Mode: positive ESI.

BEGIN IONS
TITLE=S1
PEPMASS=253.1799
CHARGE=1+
69.0696 261 C5H9+
81.0696 359 C6H9+
85.0281 247 C4H5O2+
93.0696 304 C7H9+
95.0853 417 C7H11+
105.0696 374 C8H9+
107.0853 398 C8H11+
109.0645 402 C7H9O+
109.1009 980 C8H13+
111.0438 726 C6H7O2+
119.0853 502 C9H11+
121.1009 402 C9H13+
133.1009 348 C10H13+
137.0959 444 C9H13O+
147.0802 258
147.1165 262 C11H15+
149.1322 987 C11H17+
159.1166 334 C12H15+ (loss of C3H10O3)
175.1115 299 C12H15O+ (loss of C3H10O2)
177.1271 457 C12H17O+ (loss of C3H8O2)
193.0857 530
193.1009 324
193.1220 512 C12H17O2+ (loss of C3H8O)
211.1114 257
221.1170 336
225.0905 247
225.1271 342
253.1796 999 precursor
END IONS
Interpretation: Composition C15H25O3+; not identified further. (p = 1.00). Retention 8.2 min.

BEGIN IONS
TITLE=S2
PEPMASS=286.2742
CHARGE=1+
57.0697 64 C4H9+
58.0649 215 C3H8N+
71.0852 33 C5H11+
85.1008 11 C6H13+
100.0753 44 C5H10NO+
107.0853 5
116.0703 7
118.0859 239 C5H12NO2+
135.0800 6
157.1009 6
185.0955 6
199.0749 5
199.1115 6
213.0911 5
213.1271 6
226.1311 5
227.1064 13
227.1427 9
268.2633 8
286.2738 999 precursor
END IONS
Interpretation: Composition C17H36NO2+; not identified further. (p = 1.00). Retention 8.3 min.
Possible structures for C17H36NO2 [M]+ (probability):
2-carboxyethyl-dodecyl-dimethylazanium, CCCCCCCCCCCC[N+](C)(C)CCC(=O)O: 43%
not listed: 57%

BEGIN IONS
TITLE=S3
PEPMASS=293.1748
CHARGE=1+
81.0695 285 C6H9+
107.0853 248 C8H11+
109.0645 239 C7H9O+
111.0438 322 C6H7O2+
119.0853 333 C9H11+
123.0801 281 C8H11O+
131.0853 395 C10H11+
145.1009 457 C11H13+
159.0803 359 C11H11O+
159.1166 422 C12H15+
163.0751 289 C10H11O2+
173.0958 625 C12H13O+
177.0908 279 C11H13O2+
187.0751 235
187.1114 457 C13H15O+
191.1065 281 C12H15O2+
201.0909 437
205.1221 360 C13H17O2+ (loss of C4H8O2)
215.1065 426 C14H15O2+ (loss of C3H10O2)
219.1014 340 C13H15O3+ (loss of C4H10O)
219.1377 433 C14H19O2+ (loss of C3H6O2)
233.1170 830 C14H17O3+ (loss of C3H8O)
233.1534 375 C15H21O2+ (loss of C2H4O2)
247.1327 304 C15H19O3+ (loss of C2H6O)
261.1121 450
261.1484 999 C16H21O3+ (loss of CH4O)
275.1638 337 C17H23O3+ (loss of H2O)
293.1743 945 precursor
END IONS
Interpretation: Composition C17H25O4+; not identified further. (p = 0.99). Retention 8.3 min.

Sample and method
Mass spectrometer: Orbitrap Fusion Lumos
Preparation in this study: Solid-phase extracted (PPL) marine DOM and algal extracts, reversed-phase LC-MS/MS in positive mode on Orbitrap Fusion Lumos.
Sample: method: positive mode, MS2, Orbitrap Fusion Lumos; material: marine dissolved organic matter
Study: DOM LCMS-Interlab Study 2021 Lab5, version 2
